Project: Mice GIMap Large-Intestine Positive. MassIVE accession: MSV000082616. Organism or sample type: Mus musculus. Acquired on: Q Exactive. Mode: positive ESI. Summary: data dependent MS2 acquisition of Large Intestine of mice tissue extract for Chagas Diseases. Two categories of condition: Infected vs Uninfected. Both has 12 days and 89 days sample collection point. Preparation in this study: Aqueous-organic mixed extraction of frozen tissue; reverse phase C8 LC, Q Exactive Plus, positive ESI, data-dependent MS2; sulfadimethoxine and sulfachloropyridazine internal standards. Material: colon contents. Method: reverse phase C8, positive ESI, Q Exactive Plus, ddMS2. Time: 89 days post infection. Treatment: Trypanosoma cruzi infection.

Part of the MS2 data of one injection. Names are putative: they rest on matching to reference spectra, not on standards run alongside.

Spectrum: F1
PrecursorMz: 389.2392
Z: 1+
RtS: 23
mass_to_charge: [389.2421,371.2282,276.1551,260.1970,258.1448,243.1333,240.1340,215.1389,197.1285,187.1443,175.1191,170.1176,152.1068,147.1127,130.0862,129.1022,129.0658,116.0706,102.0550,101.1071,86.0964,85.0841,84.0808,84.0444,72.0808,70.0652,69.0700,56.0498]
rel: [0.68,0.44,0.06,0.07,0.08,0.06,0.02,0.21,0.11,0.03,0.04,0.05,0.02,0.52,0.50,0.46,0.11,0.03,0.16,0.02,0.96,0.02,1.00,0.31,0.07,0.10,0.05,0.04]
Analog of glutaminylleucyllysine (CC(C)CC(NC(=O)C(N)CCC(N)=O)C(=O)NC(CCCCN)C(=O)O); mass difference +0.9840, +O -HN. Likely C17H32N4O6, observed as [M+H]+. Suggests NH replaced by O (such as amide to acid). Treat the relationship as a lead only.
Peak assignments: 70.0652 = C4H8N+; 72.0808 = C4H10N+; 84.0444 = C4H6NO+; 84.0808 = C5H10N+; 86.0964 = C5H12N+; 101.1071 = C5H13N2+; 102.0550 = C4H8NO2+; 116.0706 = C5H10NO2+; 129.0658 = C5H9N2O2+; 129.1022 = C6H13N2O+; 130.0862 = C6H12NO2+; 147.1127 = C6H15N2O2+; 170.1176 = C9H16NO2+; 175.1191 = C6H15N4O2+; 187.1443 = C9H19N2O2+; 197.1285 = C10H17N2O2+; 215.1389 = C10H19N2O3+; 243.1333 = C11H19N2O4+; 258.1448 = C11H20N3O4+; 260.1970 = C12H26N3O3+; 371.2282 = C17H31N4O5+ (loss of H2O); 389.2421 = C17H33N4O6+ precursor

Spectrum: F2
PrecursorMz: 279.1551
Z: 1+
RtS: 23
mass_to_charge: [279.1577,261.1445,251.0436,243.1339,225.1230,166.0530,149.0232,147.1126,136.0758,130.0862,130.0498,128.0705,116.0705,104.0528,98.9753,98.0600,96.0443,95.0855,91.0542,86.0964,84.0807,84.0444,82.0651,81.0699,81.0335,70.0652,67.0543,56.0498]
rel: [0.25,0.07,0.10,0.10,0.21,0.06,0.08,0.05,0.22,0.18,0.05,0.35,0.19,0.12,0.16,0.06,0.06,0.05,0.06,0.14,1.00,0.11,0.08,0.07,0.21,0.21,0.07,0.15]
Ion formula probably C11H23N2O6+. This ion alone may not settle the call.
Peak assignments: 56.0498 = C3H6N+; 67.0543 = C5H7+; 70.0652 = C4H8N+; 81.0335 = C5H5O+; 81.0699 = C6H9+; 82.0651 = C5H8N+; 84.0444 = C4H6NO+; 84.0807 = C5H10N+; 86.0964 = C5H12N+; 91.0542 = C7H7+; 95.0855 = C7H11+; 96.0443 = C5H6NO+; 98.0600 = C5H8NO+; 116.0705 = C5H10NO2+; 128.0705 = C6H10NO2+; 130.0498 = C5H8NO3+; 130.0862 = C6H12NO2+; 136.0758 = C8H10NO+; 147.1126 = C6H15N2O2+; 149.0232 = C8H5O3+; 225.1230 = C11H17N2O3+ (loss of 3 H2O); 243.1339 = C11H19N2O4+ (loss of 2 H2O); 261.1445 = C11H21N2O5+ (loss of H2O); 279.1577 = C11H23N2O6+ precursor

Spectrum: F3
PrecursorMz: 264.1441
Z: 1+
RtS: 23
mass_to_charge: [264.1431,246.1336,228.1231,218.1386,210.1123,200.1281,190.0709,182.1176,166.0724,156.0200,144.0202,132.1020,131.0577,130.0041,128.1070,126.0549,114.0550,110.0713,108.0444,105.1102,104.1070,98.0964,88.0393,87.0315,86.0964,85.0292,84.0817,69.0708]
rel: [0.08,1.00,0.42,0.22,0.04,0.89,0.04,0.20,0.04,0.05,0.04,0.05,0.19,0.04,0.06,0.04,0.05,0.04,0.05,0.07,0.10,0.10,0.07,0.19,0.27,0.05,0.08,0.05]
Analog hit: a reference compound | CC(C)(C)C(N)C(=O)OCC(=O)C(O)C(O)C(O)CO | [M+H]+ | delta -30.0106 | -CH2O. Formula C11H21NO6, [M+H]+. The link is tentative.
Peak assignments: 69.0708 = C5H9+; 84.0817 = C5H10N+; 85.0292 = C4H5O2+; 86.0964 = C5H12N+; 98.0964 = C6H12N+; 126.0549 = C6H8NO2+; 128.1070 = C7H14NO+; 132.1020 = C6H14NO2+; 182.1176 = C10H16NO2+ (loss of CH6O4); 200.1281 = C10H18NO3+ (loss of CH2O2 + H2O); 210.1123 = C11H16NO3+ (loss of 3 H2O); 218.1386 = C10H20NO4+ (loss of CH2O2); 228.1231 = C11H18NO4+ (loss of 2 H2O); 246.1336 = C11H20NO5+ (loss of H2O); 264.1431 = C11H22NO6+ precursor

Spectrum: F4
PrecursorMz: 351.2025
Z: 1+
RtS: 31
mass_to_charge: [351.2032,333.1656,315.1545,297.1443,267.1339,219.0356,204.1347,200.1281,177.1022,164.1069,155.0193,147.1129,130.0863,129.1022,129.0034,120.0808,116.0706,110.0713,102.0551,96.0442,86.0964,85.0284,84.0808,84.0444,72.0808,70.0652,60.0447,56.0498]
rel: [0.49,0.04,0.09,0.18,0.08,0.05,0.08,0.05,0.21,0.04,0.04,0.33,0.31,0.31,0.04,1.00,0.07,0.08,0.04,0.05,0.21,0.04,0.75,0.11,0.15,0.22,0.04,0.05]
C17H27N4O4+; most likely C17H26N4O4 as [M+H]+. No structure assigned. Class: Polypeptides.
Peak assignments: 56.0498 = C3H6N+; 60.0447 = C2H6NO+; 70.0652 = C4H8N+; 72.0808 = C4H10N+; 84.0444 = C4H6NO+; 84.0808 = C5H10N+; 86.0964 = C5H12N+; 96.0442 = C5H6NO+; 102.0551 = C4H8NO2+; 110.0713 = C5H8N3+; 116.0706 = C5H10NO2+; 120.0808 = C8H10N+; 129.1022 = C6H13N2O+; 130.0863 = C6H12NO2+; 147.1129 = C6H15N2O2+; 164.1069 = C10H14NO+; 177.1022 = C10H13N2O+; 200.1281 = C10H18NO3+; 204.1347 = C8H18N3O3+; 267.1339 = C13H19N2O4+ (loss of C4H8N2); 351.2032 = C17H27N4O4+ precursor
Ranked candidates for C17H26N4O4 [M+H]+: phenylalanylglycyllysine, NCCCCC(NC(=O)CNC(=O)C(N)Cc1ccccc1)C(=O)O (44%); glycylphenylalanyllysine, NCCCCC(NC(=O)C(Cc1ccccc1)NC(=O)CN)C(=O)O (12%); none of these (44%)

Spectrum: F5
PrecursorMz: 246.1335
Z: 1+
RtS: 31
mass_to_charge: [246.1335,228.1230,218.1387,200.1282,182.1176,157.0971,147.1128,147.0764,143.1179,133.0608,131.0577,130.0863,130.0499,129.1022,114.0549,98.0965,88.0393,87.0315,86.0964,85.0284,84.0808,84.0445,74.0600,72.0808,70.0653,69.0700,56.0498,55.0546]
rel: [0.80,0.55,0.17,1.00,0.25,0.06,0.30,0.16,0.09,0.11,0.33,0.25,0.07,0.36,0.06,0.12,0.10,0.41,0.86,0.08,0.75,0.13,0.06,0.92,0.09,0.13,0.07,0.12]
Composition C11H20NO5+; not identified further. Class: Carboxylic acids and derivatives.
Peak assignments: 55.0546 = C4H7+; 56.0498 = C3H6N+; 69.0700 = C5H9+; 70.0653 = C4H8N+; 72.0808 = C4H10N+; 74.0600 = C3H8NO+; 84.0445 = C4H6NO+; 84.0808 = C5H10N+; 85.0284 = C4H5O2+; 86.0964 = C5H12N+; 88.0393 = C3H6NO2+; 98.0965 = C6H12N+; 114.0549 = C5H8NO2+; 130.0499 = C5H8NO3+; 130.0863 = C6H12NO2+; 182.1176 = C10H16NO2+ (loss of CH2O2 + H2O); 200.1282 = C10H18NO3+ (loss of CH2O2); 218.1387 = C10H20NO4+ (loss of CO); 228.1230 = C11H18NO4+ (loss of H2O); 246.1335 = C11H20NO5+ precursor

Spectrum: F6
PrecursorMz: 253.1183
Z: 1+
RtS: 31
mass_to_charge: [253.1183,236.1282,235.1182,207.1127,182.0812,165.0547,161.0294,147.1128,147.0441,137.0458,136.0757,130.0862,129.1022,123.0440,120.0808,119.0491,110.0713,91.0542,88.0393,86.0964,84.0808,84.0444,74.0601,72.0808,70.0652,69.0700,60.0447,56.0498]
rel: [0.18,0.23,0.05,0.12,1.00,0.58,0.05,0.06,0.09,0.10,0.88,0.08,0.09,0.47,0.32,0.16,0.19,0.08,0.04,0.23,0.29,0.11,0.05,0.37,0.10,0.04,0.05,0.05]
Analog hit: Tyr-C4:0 | CCCC(=O)NC(Cc1ccc(O)cc1)C(=O)O | [M+H]+ | delta +0.9952 | +N -CH. That gives C12H16N2O4 ([M+H]+). The scaffold is a hypothesis.
Peak assignments: 56.0498 = C3H6N+; 69.0700 = C5H9+; 70.0652 = C4H8N+; 72.0808 = C4H10N+; 84.0444 = C4H6NO+; 84.0808 = C5H10N+; 86.0964 = C5H12N+; 88.0393 = C3H6NO2+; 91.0542 = C7H7+; 119.0491 = C8H7O+; 120.0808 = C8H10N+; 123.0440 = C7H7O2+; 129.1022 = C6H13N2O+; 130.0862 = C6H12NO2+; 136.0757 = C8H10NO+; 147.0441 = C9H7O2+; 165.0547 = C9H9O3+ (loss of C3H8N2O); 182.0812 = C9H12NO3+ (loss of C3H5NO); 207.1127 = C11H15N2O2+ (loss of CH2O2); 253.1183 = C12H17N2O4+ precursor

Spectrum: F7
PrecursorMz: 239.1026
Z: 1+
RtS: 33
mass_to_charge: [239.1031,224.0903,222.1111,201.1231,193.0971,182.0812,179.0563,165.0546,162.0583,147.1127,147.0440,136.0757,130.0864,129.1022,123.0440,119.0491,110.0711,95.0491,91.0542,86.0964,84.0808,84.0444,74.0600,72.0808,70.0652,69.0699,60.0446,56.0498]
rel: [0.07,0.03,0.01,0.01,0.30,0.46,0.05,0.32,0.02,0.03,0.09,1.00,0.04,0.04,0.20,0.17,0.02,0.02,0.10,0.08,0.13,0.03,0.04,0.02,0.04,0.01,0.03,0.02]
[M+H]+, C11H14N2O4, NCC(=O)NC(Cc1ccc(O)cc1)C(=O)O, Gly-Tyr [level 2]. Belongs to Organic acids and derivatives / Carboxylic acids and derivatives.
Peak assignments: 91.0542 = C7H7+ benzyl/tropylium; 95.0491 = C6H7O+ from *c1ccc(O)cc1; 119.0491 = C8H7O+; 123.0440 = C7H7O2+; 136.0757 = C8H10NO+ tyrosine immonium; 147.0440 = C9H7O2+ (loss of C2H8N2O2); 165.0546 = C9H9O3+ from *C(Cc1ccc(O)cc1)C(=O)O; 182.0812 = C9H12NO3+ from *NC(Cc1ccc(O)cc1)C(=O)O; 193.0971 = C10H13N2O2+ (loss of CH2O2); 239.1031 = C11H15N2O4+ precursor

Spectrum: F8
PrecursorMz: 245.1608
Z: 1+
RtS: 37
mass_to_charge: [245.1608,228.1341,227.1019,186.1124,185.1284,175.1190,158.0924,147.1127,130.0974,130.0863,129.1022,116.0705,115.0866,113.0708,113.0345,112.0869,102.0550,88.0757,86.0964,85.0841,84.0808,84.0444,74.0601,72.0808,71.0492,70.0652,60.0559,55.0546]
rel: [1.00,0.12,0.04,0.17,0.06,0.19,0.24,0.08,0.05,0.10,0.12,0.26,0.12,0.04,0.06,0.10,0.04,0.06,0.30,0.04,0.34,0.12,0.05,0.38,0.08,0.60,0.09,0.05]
C10H21N4O3+; most likely C10H20N4O3 as [M+H]+. No structure assigned.
Peak assignments: 55.0546 = C4H7+; 70.0652 = C4H8N+; 71.0492 = C4H7O+; 72.0808 = C4H10N+; 74.0601 = C3H8NO+; 84.0444 = C4H6NO+; 84.0808 = C5H10N+; 86.0964 = C5H12N+; 88.0757 = C4H10NO+; 102.0550 = C4H8NO2+; 112.0869 = C5H10N3+; 113.0345 = C4H5N2O2+; 113.0708 = C5H9N2O+; 115.0866 = C5H11N2O+; 116.0705 = C5H10NO2+; 129.1022 = C6H13N2O+; 130.0863 = C6H12NO2+; 130.0974 = C5H12N3O+; 147.1127 = C6H15N2O2+ (loss of C4H6N2O); 158.0924 = C6H12N3O2+ (loss of C4H9NO); 175.1190 = C6H15N4O2+ (loss of C4H6O); 185.1284 = C9H17N2O2+ (loss of CH4N2O); 186.1124 = C9H16NO3+ (loss of CH5N3); 228.1341 = C10H18N3O3+ (loss of NH3); 245.1608 = C10H21N4O3+ precursor
Ranked candidates for C10H20N4O3 [M+H]+: C4:0 N-Acyl Arginine, CCCC(=O)NC(CCCNC(=N)N)C(=O)O (in silico) (7%); CC(C)C(=O)NC(CCCNC(=N)N)C(=O)O (in silico) (4%); none of these (89%)

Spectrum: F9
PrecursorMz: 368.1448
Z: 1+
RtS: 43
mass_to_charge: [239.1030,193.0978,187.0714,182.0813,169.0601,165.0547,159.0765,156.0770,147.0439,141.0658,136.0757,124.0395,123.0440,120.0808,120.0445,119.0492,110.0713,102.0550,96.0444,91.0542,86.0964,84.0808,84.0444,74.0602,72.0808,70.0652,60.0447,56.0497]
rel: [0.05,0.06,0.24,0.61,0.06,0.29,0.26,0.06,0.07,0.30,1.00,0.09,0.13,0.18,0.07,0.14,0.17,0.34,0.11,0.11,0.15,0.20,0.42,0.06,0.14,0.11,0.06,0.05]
C16H22N3O7+; most likely C16H21N3O7 as [M+H]+. No structure assigned.
Peak assignments: 56.0497 = C3H6N+; 60.0447 = C2H6NO+; 70.0652 = C4H8N+; 72.0808 = C4H10N+; 74.0602 = C3H8NO+; 84.0444 = C4H6NO+; 84.0808 = C5H10N+; 86.0964 = C5H12N+; 91.0542 = C7H7+; 96.0444 = C5H6NO+; 102.0550 = C4H8NO2+; 110.0713 = C5H8N3+; 119.0492 = C8H7O+; 120.0445 = C7H6NO+; 120.0808 = C8H10N+; 123.0440 = C7H7O2+; 124.0395 = C6H6NO2+; 136.0757 = C8H10NO+; 141.0658 = C6H9N2O2+; 147.0439 = C9H7O2+; 156.0770 = C6H10N3O2+; 159.0765 = C6H11N2O3+; 165.0547 = C9H9O3+; 169.0601 = C7H9N2O3+; 182.0813 = C9H12NO3+; 187.0714 = C7H11N2O4+; 193.0978 = C10H13N2O2+; 239.1030 = C11H15N2O4+

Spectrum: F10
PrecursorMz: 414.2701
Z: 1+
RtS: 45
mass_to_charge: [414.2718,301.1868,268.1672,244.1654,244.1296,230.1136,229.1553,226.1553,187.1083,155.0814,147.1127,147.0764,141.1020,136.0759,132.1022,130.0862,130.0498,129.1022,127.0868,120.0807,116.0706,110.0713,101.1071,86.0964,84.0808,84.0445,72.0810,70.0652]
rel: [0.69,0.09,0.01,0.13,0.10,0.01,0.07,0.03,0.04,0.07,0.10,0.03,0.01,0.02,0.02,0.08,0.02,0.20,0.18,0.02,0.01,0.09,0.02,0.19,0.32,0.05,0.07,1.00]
C19H36N5O5+; most likely C19H35N5O5 as [M+H]+. No structure assigned. Class: Polypeptides.
Peak assignments: 70.0652 = C4H8N+; 72.0810 = C4H10N+; 84.0445 = C4H6NO+; 84.0808 = C5H10N+; 86.0964 = C5H12N+; 110.0713 = C5H8N3+; 127.0868 = C6H11N2O+; 129.1022 = C6H13N2O+; 130.0862 = C6H12NO2+; 147.1127 = C6H15N2O2+; 155.0814 = C7H11N2O2+; 229.1553 = C11H21N2O3+; 244.1296 = C10H18N3O4+; 244.1654 = C11H22N3O3+; 301.1868 = C13H25N4O4+; 414.2718 = C19H36N5O5+ precursor
Ranked candidates for C19H35N5O5 [M+H]+: CC(C)CC(N)C(=O)NCC(=O)N1CCCC1C(=O)NC(CCCCN)C(=O)O (in silico) (13%); CCC(C)C(N)C(=O)NCC(=O)N1CCCC1C(=O)NC(CCCCN)C(=O)O (in silico) (6%); none of these (81%)

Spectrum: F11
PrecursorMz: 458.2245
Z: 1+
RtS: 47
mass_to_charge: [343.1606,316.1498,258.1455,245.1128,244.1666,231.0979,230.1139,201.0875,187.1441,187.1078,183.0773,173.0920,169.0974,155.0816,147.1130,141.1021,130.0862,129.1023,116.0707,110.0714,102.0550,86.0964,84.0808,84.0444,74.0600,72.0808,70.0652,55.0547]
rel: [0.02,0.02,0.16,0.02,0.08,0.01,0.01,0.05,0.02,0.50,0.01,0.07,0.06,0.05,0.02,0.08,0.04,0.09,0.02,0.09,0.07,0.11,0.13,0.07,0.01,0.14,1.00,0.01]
C19H32N5O8+; most likely C19H31N5O8 as [M+H]+. No structure assigned. Class: Polypeptides.
Peak assignments: 70.0652 = C4H8N+; 72.0808 = C4H10N+; 84.0444 = C4H6NO+; 84.0808 = C5H10N+; 86.0964 = C5H12N+; 102.0550 = C4H8NO2+; 110.0714 = C5H8N3+; 129.1023 = C6H13N2O+; 130.0862 = C6H12NO2+; 141.1021 = C7H13N2O+; 155.0816 = C7H11N2O2+; 169.0974 = C8H13N2O2+; 173.0920 = C7H13N2O3+; 187.1078 = C8H15N2O3+; 201.0875 = C8H13N2O4+; 258.1455 = C11H20N3O4+

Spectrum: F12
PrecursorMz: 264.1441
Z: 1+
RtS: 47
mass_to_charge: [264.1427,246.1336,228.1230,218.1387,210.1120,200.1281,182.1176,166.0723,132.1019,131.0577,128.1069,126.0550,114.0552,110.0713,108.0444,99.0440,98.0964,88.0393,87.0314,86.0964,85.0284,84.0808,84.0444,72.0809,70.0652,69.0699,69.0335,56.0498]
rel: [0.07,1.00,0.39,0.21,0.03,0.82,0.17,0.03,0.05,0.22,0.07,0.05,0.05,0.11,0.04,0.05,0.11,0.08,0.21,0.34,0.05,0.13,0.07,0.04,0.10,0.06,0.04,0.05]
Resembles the [M+H]+ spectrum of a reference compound (CC(C)(C)C(N)C(=O)OCC(=O)C(O)C(O)C(O)CO, m/z 294.1547); the precursor differs by -CH2O. Ion C11H22NO6+, neutral C11H21NO6. The formula is firmer than the structure.
Peak assignments: 69.0699 = C5H9+; 84.0808 = C5H10N+; 85.0284 = C4H5O2+; 86.0964 = C5H12N+; 98.0964 = C6H12N+; 126.0550 = C6H8NO2+; 128.1069 = C7H14NO+; 132.1019 = C6H14NO2+; 182.1176 = C10H16NO2+ (loss of CH6O4); 200.1281 = C10H18NO3+ (loss of CH2O2 + H2O); 210.1120 = C11H16NO3+ (loss of 3 H2O); 218.1387 = C10H20NO4+ (loss of CH2O2); 228.1230 = C11H18NO4+ (loss of 2 H2O); 246.1336 = C11H20NO5+ (loss of H2O); 264.1427 = C11H22NO6+ precursor

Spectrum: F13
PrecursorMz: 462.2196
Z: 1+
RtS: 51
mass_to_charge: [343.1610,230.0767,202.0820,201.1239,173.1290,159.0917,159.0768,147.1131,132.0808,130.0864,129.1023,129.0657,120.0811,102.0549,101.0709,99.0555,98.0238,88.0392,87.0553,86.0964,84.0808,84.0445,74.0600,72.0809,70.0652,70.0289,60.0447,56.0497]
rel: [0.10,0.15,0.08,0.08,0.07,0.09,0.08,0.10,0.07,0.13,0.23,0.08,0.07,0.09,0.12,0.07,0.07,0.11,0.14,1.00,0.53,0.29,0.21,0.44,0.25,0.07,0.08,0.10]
C18H32N5O9+; most likely C18H31N5O9 as [M+H]+. No structure assigned.
Peak assignments: 56.0497 = C3H6N+; 60.0447 = C2H6NO+; 70.0289 = C3H4NO+; 70.0652 = C4H8N+; 72.0809 = C4H10N+; 74.0600 = C3H8NO+; 84.0445 = C4H6NO+; 84.0808 = C5H10N+; 86.0964 = C5H12N+; 87.0553 = C3H7N2O+; 88.0392 = C3H6NO2+; 98.0238 = C4H4NO2+; 99.0555 = C4H7N2O+; 101.0709 = C4H9N2O+; 102.0549 = C4H8NO2+; 120.0811 = C8H10N+; 129.0657 = C5H9N2O2+; 129.1023 = C6H13N2O+; 130.0864 = C6H12NO2+; 132.0808 = C9H10N+; 147.1131 = C6H15N2O2+; 159.0768 = C6H11N2O3+; 159.0917 = C10H11N2+; 173.1290 = C8H17N2O2+; 201.1239 = C9H17N2O3+; 202.0820 = C7H12N3O4+; 230.0767 = C8H12N3O5+; 343.1610 = C14H23N4O6+

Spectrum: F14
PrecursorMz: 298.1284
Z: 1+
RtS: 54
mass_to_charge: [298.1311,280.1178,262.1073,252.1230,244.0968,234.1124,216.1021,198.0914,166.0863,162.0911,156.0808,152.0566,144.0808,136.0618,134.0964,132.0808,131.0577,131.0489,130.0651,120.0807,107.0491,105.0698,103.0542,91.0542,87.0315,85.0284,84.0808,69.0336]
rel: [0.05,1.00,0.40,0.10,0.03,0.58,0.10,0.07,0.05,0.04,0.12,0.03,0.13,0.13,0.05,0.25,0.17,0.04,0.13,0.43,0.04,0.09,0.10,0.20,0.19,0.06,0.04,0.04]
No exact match. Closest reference: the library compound, O=CC(NC(Cc1ccccc1)C(=O)O)C(O)C(O)C(O)CO ([M+H]+ 328.1391), shifted by -30.0106 (-CH2O). Ion C14H20NO6+, neutral C14H19NO6. Treat the relationship as a lead only.
Peak assignments: 69.0336 = C4H5O+; 85.0284 = C4H5O2+; 91.0542 = C7H7+; 103.0542 = C8H7+; 105.0698 = C8H9+; 107.0491 = C7H7O+; 120.0807 = C8H10N+; 130.0651 = C9H8N+; 131.0489 = C9H7O+; 132.0808 = C9H10N+; 144.0808 = C10H10N+; 156.0808 = C11H10N+; 162.0911 = C10H12NO+; 166.0863 = C9H12NO2+; 198.0914 = C13H12NO+; 216.1021 = C13H14NO2+ (loss of CH6O4); 234.1124 = C13H16NO3+ (loss of CH2O2 + H2O); 244.0968 = C14H14NO3+ (loss of 3 H2O); 252.1230 = C13H18NO4+ (loss of CH2O2); 262.1073 = C14H16NO4+ (loss of 2 H2O); 280.1178 = C14H18NO5+ (loss of H2O); 298.1311 = C14H20NO6+ precursor

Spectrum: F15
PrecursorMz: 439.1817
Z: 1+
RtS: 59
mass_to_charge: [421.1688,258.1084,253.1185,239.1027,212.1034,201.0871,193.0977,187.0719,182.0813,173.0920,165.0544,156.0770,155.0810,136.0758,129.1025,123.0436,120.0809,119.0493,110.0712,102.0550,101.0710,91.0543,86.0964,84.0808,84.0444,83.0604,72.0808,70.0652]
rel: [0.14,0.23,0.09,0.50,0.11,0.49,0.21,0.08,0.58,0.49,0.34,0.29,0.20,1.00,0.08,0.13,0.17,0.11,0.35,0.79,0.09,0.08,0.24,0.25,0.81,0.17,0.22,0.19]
C19H27N4O8+; most likely C19H26N4O8 as [M+H]+. No structure assigned.
Peak assignments: 70.0652 = C4H8N+; 72.0808 = C4H10N+; 83.0604 = C4H7N2+; 84.0444 = C4H6NO+; 84.0808 = C5H10N+; 86.0964 = C5H12N+; 91.0543 = C7H7+; 101.0710 = C4H9N2O+; 102.0550 = C4H8NO2+; 110.0712 = C5H8N3+; 119.0493 = C8H7O+; 120.0809 = C8H10N+; 123.0436 = C7H7O2+; 129.1025 = C6H13N2O+; 136.0758 = C8H10NO+; 155.0810 = C7H11N2O2+; 156.0770 = C6H10N3O2+; 165.0544 = C9H9O3+; 173.0920 = C7H13N2O3+; 182.0813 = C9H12NO3+; 187.0719 = C7H11N2O4+; 193.0977 = C10H13N2O2+; 201.0871 = C8H13N2O4+; 212.1034 = C9H14N3O3+; 239.1027 = C11H15N2O4+; 253.1185 = C12H17N2O4+; 258.1084 = C10H16N3O5+

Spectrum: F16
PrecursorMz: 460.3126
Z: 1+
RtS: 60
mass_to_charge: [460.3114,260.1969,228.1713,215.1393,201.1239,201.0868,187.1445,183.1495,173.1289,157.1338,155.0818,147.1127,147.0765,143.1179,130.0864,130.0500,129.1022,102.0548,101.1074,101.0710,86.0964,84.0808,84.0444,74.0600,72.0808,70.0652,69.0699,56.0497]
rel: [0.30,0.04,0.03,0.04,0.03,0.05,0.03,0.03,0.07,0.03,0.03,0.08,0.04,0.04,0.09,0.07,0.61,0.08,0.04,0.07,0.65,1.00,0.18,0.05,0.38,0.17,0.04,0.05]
C21H42N5O6+; most likely C21H41N5O6 as [M+H]+. No structure assigned.
Peak assignments: 56.0497 = C3H6N+; 70.0652 = C4H8N+; 72.0808 = C4H10N+; 74.0600 = C3H8NO+; 84.0444 = C4H6NO+; 84.0808 = C5H10N+; 86.0964 = C5H12N+; 101.0710 = C4H9N2O+; 101.1074 = C5H13N2+; 102.0548 = C4H8NO2+; 129.1022 = C6H13N2O+; 130.0500 = C5H8NO3+; 130.0864 = C6H12NO2+; 147.0765 = C5H11N2O3+; 147.1127 = C6H15N2O2+; 173.1289 = C8H17N2O2+; 201.0868 = C8H13N2O4+; 260.1969 = C12H26N3O3+; 460.3114 = C21H42N5O6+ precursor
Ranked candidates for C21H41N5O6 [M+H]+: CC(C)CC(NC(=O)C(NC(=O)C(N)CCCCN)C(C)C)C(=O)NC(C(=O)O)C(C)O (in silico) (8%); CCC(C)C(NC(=O)C(NC(=O)C(N)CCCCN)C(C)C)C(=O)NC(C(=O)O)C(C)O (in silico) (3%); none of these (89%)

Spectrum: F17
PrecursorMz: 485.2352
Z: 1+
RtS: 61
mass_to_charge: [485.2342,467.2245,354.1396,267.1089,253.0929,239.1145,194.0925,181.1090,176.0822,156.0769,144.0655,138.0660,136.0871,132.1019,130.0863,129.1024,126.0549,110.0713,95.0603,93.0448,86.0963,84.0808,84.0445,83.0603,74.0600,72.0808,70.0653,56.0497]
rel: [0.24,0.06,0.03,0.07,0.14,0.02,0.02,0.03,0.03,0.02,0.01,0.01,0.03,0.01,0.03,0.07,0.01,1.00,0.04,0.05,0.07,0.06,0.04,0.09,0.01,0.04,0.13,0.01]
C20H33N6O8+; most likely C20H32N6O8 as [M+H]+. No structure assigned. Class: Polypeptides.
Peak assignments: 70.0653 = C4H8N+; 83.0603 = C4H7N2+; 84.0808 = C5H10N+; 86.0963 = C5H12N+; 93.0448 = C5H5N2+; 110.0713 = C5H8N3+; 129.1024 = C6H13N2O+; 253.0929 = C10H13N4O4+; 267.1089 = C11H15N4O4+; 467.2245 = C20H31N6O7+ (loss of H2O); 485.2342 = C20H33N6O8+ precursor

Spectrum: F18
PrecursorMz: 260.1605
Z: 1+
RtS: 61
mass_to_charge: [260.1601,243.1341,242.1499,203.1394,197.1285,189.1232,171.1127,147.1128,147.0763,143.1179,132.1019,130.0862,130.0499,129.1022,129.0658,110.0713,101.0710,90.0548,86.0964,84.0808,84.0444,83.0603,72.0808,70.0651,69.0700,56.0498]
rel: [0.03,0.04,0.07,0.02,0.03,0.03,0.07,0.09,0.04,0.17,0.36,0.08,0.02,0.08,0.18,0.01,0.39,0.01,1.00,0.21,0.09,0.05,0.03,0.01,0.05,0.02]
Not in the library, but it fragments like Leu-Glu (CC(C)CC(N)C(=O)NC(CCC(=O)O)C(=O)O) offset by -0.9840 = +HN -O. Likely C11H21N3O4, observed as [M+H]+. The scaffold is a hypothesis.
Peak assignments: 69.0700 = C5H9+; 70.0651 = C4H8N+; 72.0808 = C4H10N+; 83.0603 = C4H7N2+; 84.0444 = C4H6NO+; 84.0808 = C5H10N+; 86.0964 = C5H12N+; 101.0710 = C4H9N2O+; 110.0713 = C5H8N3+; 129.0658 = C5H9N2O2+; 129.1022 = C6H13N2O+; 130.0499 = C5H8NO3+; 130.0862 = C6H12NO2+; 143.1179 = C7H15N2O+; 147.0763 = C5H11N2O3+; 147.1128 = C6H15N2O2+; 171.1127 = C8H15N2O2+ (loss of C3H7NO2); 242.1499 = C11H20N3O3+ (loss of H2O); 243.1341 = C11H19N2O4+ (loss of NH3); 260.1601 = C11H22N3O4+ precursor

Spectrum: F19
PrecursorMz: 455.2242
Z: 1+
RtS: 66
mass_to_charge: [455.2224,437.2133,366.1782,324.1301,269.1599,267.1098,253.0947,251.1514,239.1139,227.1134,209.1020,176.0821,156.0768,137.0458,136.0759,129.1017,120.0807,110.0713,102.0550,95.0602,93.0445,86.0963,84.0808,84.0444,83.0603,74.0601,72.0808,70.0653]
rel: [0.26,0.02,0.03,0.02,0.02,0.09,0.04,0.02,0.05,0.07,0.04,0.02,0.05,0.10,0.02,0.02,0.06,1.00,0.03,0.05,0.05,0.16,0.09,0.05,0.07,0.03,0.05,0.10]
C19H31N6O7+; most likely C19H30N6O7 as [M+H]+. No structure assigned. Class: Polypeptides.
Peak assignments: 70.0653 = C4H8N+; 72.0808 = C4H10N+; 83.0603 = C4H7N2+; 84.0444 = C4H6NO+; 84.0808 = C5H10N+; 86.0963 = C5H12N+; 93.0445 = C5H5N2+; 95.0602 = C5H7N2+; 110.0713 = C5H8N3+; 120.0807 = C8H10N+; 137.0458 = C5H5N4O+; 156.0768 = C6H10N3O2+; 239.1139 = C10H15N4O3+; 455.2224 = C19H31N6O7+ precursor

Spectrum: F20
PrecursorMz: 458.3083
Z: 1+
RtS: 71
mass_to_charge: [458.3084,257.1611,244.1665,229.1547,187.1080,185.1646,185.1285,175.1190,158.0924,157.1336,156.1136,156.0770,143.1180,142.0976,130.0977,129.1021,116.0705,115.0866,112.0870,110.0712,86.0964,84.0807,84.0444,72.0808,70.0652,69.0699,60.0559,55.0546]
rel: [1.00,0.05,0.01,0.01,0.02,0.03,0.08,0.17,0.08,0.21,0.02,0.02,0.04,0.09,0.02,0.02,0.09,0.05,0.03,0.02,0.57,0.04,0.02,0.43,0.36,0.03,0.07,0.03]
C20H40N7O5+; most likely C20H39N7O5 as [M+H]+. No structure assigned. Class: Polypeptides.
Peak assignments: 55.0546 = C4H7+; 69.0699 = C5H9+; 70.0652 = C4H8N+; 72.0808 = C4H10N+; 84.0807 = C5H10N+; 86.0964 = C5H12N+; 110.0712 = C5H8N3+; 112.0870 = C5H10N3+; 115.0866 = C5H11N2O+; 116.0705 = C5H10NO2+; 129.1021 = C6H13N2O+; 142.0976 = C6H12N3O+; 143.1180 = C7H15N2O+; 157.1336 = C8H17N2O+; 158.0924 = C6H12N3O2+; 175.1190 = C6H15N4O2+; 185.1285 = C9H17N2O2+; 185.1646 = C10H21N2O+; 257.1611 = C11H21N4O3+; 458.3084 = C20H40N7O5+ precursor

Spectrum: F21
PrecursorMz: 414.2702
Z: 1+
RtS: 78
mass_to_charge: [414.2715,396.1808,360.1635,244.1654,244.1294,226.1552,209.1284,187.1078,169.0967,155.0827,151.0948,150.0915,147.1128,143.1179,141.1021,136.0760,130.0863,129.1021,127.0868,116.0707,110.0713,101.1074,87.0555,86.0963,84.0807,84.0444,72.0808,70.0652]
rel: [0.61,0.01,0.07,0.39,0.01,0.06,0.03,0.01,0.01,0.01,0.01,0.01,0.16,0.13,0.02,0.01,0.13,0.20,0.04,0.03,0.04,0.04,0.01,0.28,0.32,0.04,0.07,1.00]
C19H36N5O5+; most likely C19H35N5O5 as [M+H]+. No structure assigned.
Peak assignments: 70.0652 = C4H8N+; 72.0808 = C4H10N+; 84.0807 = C5H10N+; 86.0963 = C5H12N+; 110.0713 = C5H8N3+; 129.1021 = C6H13N2O+; 130.0863 = C6H12NO2+; 143.1179 = C7H15N2O+; 147.1128 = C6H15N2O2+; 226.1552 = C11H20N3O2+; 244.1654 = C11H22N3O3+; 414.2715 = C19H36N5O5+ precursor

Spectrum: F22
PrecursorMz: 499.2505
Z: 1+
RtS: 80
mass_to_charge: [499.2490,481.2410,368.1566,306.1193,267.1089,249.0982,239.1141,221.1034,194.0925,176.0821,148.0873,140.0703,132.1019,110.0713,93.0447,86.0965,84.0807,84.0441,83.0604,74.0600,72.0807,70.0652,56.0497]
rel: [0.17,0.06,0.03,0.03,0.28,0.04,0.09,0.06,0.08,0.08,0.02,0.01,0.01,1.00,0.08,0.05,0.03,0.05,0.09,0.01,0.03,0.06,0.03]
C21H35N6O8+; most likely C21H34N6O8 as [M+H]+. No structure assigned. Class: Polypeptides.
Peak assignments: 70.0652 = C4H8N+; 83.0604 = C4H7N2+; 84.0441 = C4H6NO+; 86.0965 = C5H12N+; 93.0447 = C5H5N2+; 110.0713 = C5H8N3+; 176.0821 = C9H10N3O+; 194.0925 = C9H12N3O2+; 221.1034 = C10H13N4O2+; 239.1141 = C10H15N4O3+; 249.0982 = C11H13N4O3+; 267.1089 = C11H15N4O4+; 481.2410 = C21H33N6O7+ (loss of H2O); 499.2490 = C21H35N6O8+ precursor
Ranked candidates for C21H34N6O8 [M+H]+: CC(C)CC(NC(=O)C(NC(=O)C(CCC(=O)O)NC(=O)C(N)Cc1cnc[nH]1)C(C)O)C(=O)O (in silico) (7%); CCC(C)C(NC(=O)C(NC(=O)C(CCC(=O)O)NC(=O)C(N)Cc1cnc[nH]1)C(C)O)C(=O)O (in silico) (7%); none of these (86%)
